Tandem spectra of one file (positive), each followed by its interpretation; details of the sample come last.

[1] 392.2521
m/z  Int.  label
308.1957  100  C16H26N3O3+ (C5H8O lost)
374.2424  38  C21H32N3O3+ (H2O lost)
392.2527  16  C21H34N3O4+ precursor
207.1122  6  C11H15N2O2+ (C10H19NO2 lost)
224.1388  3
290.1834  3
307.1848  2
Annotation: Ion C21H34N3O4+, likely [M+H]+ of C21H33N3O4; structure open. Likely class: Benzene and substituted derivatives. Estimated probability 0.99. It comes off at 3.6 min.
Candidates for C21H33N3O4 [M+H]+, with the chance of each: CC(C)(C)C(=O)Nc1cc(NC(=O)C(C)(C)C)c(O)c(NC(=O)C(C)(C)C)c1 (in silico): 4%; CC(C)CC(=O)Nc1cc(NC(=O)CC(C)C)c(O)c(NC(=O)CC(C)C)c1 (in silico): 4%; CCCCC(=O)Nc1cc(NC(=O)CCCC)c(O)c(NC(=O)CCCC)c1 (in silico): 3%; none of these: 89%

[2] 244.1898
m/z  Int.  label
226.1796  100  C13H24NO2+ (H2O lost)
244.1903  80  C13H26NO3+ precursor
208.1691  39  C13H22NO+ (2 H2O lost)
180.1738  17  C12H22N+ (CH2O2 + H2O lost)
144.1014  15  C7H14NO2+ (C6H12O lost)
163.1479  12  C12H19+ (CH7NO3 lost)
102.0908  10  C5H12NO+ (C8H14O2 lost)
198.1850  10  C12H24NO+ (CH2O2 lost)
181.1580  8  C12H21O+ (CH5NO2 lost)
167.1060  7  C10H15O2+ (C3H11NO lost)
123.1164  5  C9H15+ (C4H11NO3 lost)
132.1014  5  C6H14NO2+ (C7H12O lost)
209.1534  4  C13H21O2+ (H2O + NH3 lost)
227.1643  4
Annotation: Ion C13H26NO3+, likely [M+H]+ of C13H25NO3; structure open. Estimated probability 0.94. It comes off at 4.7 min.
Candidates for C13H25NO3 [M+H]+, with the chance of each: 13-amino-13-oxotridecanoic acid, NC(=O)CCCCCCCCCCCC(=O)O (in silico): 8%; N-Undecanoylglycine, CCCCCCCCCCC(=O)NCC(=O)O: 5%; NCCCC(=O)CCCCCCCCC(=O)O (in silico): 4%; none of these: 83%

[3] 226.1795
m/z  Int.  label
226.1797  100  C13H24NO2+ precursor
208.1690  45  C13H22NO+ (H2O lost)
180.1742  25  C12H22N+ (CH2O2 lost)
163.1476  16  C12H19+ (CH5NO2 lost)
198.1847  13  C12H24NO+ (CO lost)
186.9115  8
181.1586  7  C12H21O+ (CH3NO lost)
209.1529  5  C13H21O2+ (NH3 lost)
173.1314  4  C13H17+ (2 H2O + NH3 lost)
208.1326  3
121.1002  3  C9H13+ (C4H11NO2 lost)
95.0853  2  C7H11+ (C6H13NO2 lost)
107.0857  2  C8H11+ (C5H13NO2 lost)
111.0800  2  C7H11O+ (C6H13NO lost)
Annotation: The ion is C13H24NO2+. Estimated probability 0.99. It comes off at 4.2 min.

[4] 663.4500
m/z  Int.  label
495.2643  100  C30H40O4P+ (C12H24 lost)
439.2019  66  C26H32O4P+
551.3274  57  C34H48O4P+ (C8H16 lost)
383.1395  8  C22H24O4P+
607.3901  7  C38H56O4P+ (C4H8 lost)
133.0855  4
199.1323  3
Annotation: Neutral formula C42H63O4P ([M+H]+); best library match Tris(2,4-di-tert-butylphenyl)phosphate, SMILES CC(C)(C)c1ccc(OP(=O)(Oc2ccc(C(C)(C)C)cc2C(C)(C)C)Oc2ccc(C(C)(C)C)cc2C(C)(C)C)c(C(C)(C)C)c1. It comes off at 3.3 min.

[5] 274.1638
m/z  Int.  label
239.1271  100  C13H19O4+ (H2O + NH3 lost)
193.1217  48  C12H17O2+ (CH7NO3 lost)
211.1323  47  C12H19O3+ (CH5NO2 lost)
257.1375  40  C13H21O5+ (NH3 lost)
221.1166  40  C13H17O3+ (2 H2O + NH3 lost)
113.0592  25  C6H9O2+ (C7H15NO3 lost)
274.1647  22  C13H24NO5+ precursor
111.0799  18  C7H11O+ (C6H13NO4 lost)
169.1220  15  C10H17O2+ (C3H7NO3 lost)
183.1372  9  C11H19O2+ (C2H5NO3 lost)
101.0590  8  C5H9O2+ (C8H15NO3 lost)
111.0436  7  C6H7O2+ (C7H17NO3 lost)
109.0644  5  C7H9O+ (C6H15NO4 lost)
203.1056  4  C13H15O2+ (H9NO3 lost)
Annotation: Ion C13H24NO5+, likely [M+NH4]+ of C13H20O5; structure open. Estimated probability 0.98. It comes off at 3.3 min.
Candidates for C13H20O5 [M+NH4]+, with the chance of each: CC1CC(C)(C2OC(=O)C(C)C(O)C2C)OC1=O: 23%; CC(=O)C1(C)CC2(O)CC(C)(C(C)=O)OC2(C)O1: 8%; none of these: 69%

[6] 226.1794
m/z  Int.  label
180.1743  100  C12H22N+ (CH2O2 lost)
226.1798  98  C13H24NO2+ precursor
208.1691  75  C13H22NO+ (H2O lost)
163.1477  66  C12H19+ (CH5NO2 lost)
198.1847  33  C12H24NO+ (CO lost)
181.1582  28  C12H21O+ (CH3NO lost)
95.0850  18  C7H11+ (C6H13NO2 lost)
121.1008  17  C9H13+ (C4H11NO2 lost)
173.1321  16  C13H17+ (2 H2O + NH3 lost)
107.0852  14  C8H11+ (C5H13NO2 lost)
97.1007  13  C7H13+ (C6H11NO2 lost)
209.1531  12  C13H21O2+ (NH3 lost)
124.1118  10  C8H14N+ (C5H10O2 lost)
114.0909  9  C6H12NO+ (C7H12O lost)
Annotation: The ion is C13H24NO2+. Estimated probability 1.00. It comes off at 2.9 min.

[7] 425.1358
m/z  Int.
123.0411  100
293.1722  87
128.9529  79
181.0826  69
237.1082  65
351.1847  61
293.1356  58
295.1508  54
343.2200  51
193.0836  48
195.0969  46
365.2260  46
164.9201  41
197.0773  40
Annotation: Unknown. It comes off at 4.0 min.

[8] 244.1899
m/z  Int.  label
226.1796  100  C13H24NO2+ (H2O lost)
208.1690  42  C13H22NO+ (2 H2O lost)
146.0808  33  C6H12NO3+ (C7H14 lost)
180.1743  15  C12H22N+ (CH2O2 + H2O lost)
198.1843  11  C12H24NO+ (CH2O2 lost)
163.1476  10  C12H19+ (CH7NO3 lost)
181.1581  7  C12H21O+ (CH5NO2 lost)
140.1075  4
227.1646  4
107.0848  3
209.1524  3
Annotation: Ion C13H26NO3+, likely [M+H]+ of C13H25NO3; structure open. Estimated probability 0.76. It comes off at 2.9 min.

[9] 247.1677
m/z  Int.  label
247.1680  100  C16H23O2+ precursor
191.1061  68  C12H15O2+ (C4H8 lost)
149.0593  45  C9H9O2+ (C7H14 lost)
201.1270  25  C14H17O+ (C2H6O lost)
163.1114  22  C11H15O+ (C5H8O lost)
135.0800  18  C9H11O+ (C7H12O lost)
215.0884  18
177.0903  18  C11H13O2+ (C5H10 lost)
229.1581  17  C16H21O+ (H2O lost)
173.0956  15  C12H13O+ (C4H10O lost)
149.0956  13  C10H13O+ (C6H10O lost)
219.1373  11  C14H19O2+ (C2H4 lost)
189.1272  10  C13H17O+ (C3H6O lost)
147.0801  9  C10H11O+ (C6H12O lost)
Annotation: The ion is C16H23O2+. Estimated probability 1.00. It comes off at 3.8 min.

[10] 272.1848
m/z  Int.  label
195.1374  100  C12H19O2+ (C2H7NO2 lost)
272.1848  82  C14H26NO4+ precursor
255.1585  80  C14H23O4+ (NH3 lost)
98.0957  69
132.1014  42
198.0843  29
174.1487  27  C9H20NO2+ (C5H6O2 lost)
170.0891  26
146.1174  24
116.1066  24
156.1385  21  C9H18NO+ (C5H8O3 lost)
169.0852  21  C9H13O3+ (C5H13NO lost)
190.1436  19  C9H20NO3+ (C5H6O lost)
197.0801  17
Annotation: The ion is C14H26NO4+. Estimated probability 0.94. It comes off at 2.7 min.

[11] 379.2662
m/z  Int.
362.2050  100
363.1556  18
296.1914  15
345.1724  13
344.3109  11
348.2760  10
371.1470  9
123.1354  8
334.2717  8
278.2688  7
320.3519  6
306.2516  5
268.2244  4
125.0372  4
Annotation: No confident match or formula. It comes off at 3.7 min.

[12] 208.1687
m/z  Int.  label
180.1742  100  C12H22N+ (CO lost)
126.0910  70  C7H12NO+ (C6H10 lost)
132.1015  39
98.0958  30  C6H12N+ (C7H10O lost)
124.1118  24  C8H14N+ (C5H8O lost)
138.1273  20  C9H16N+ (C4H6O lost)
110.0961  13  C7H12N+ (C6H10O lost)
146.1171  12
190.1215  12
163.1478  10  C12H19+ (CH3NO lost)
190.1582  10  C13H20N+ (H2O lost)
107.0850  8  C8H11+ (C5H11NO lost)
121.1008  7  C9H13+ (C4H9NO lost)
96.0803  7  C6H10N+ (C7H12O lost)
Annotation: The ion is C13H22NO+. Estimated probability 0.95. It comes off at 3.3 min.

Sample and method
Species: Homo sapiens
Mass spectrometer: LTQ Orbitrap Velos
Time: 36 h
Extract: MPLEx chloroform phase (lipids)
Method: lipidomics, positive mode, HSS T3 column, LTQ Orbitrap Velos
Treatment: mock infection
Material: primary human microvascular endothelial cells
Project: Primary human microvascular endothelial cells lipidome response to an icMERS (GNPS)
Keywords: omics, lipidomics, MERS-CoV
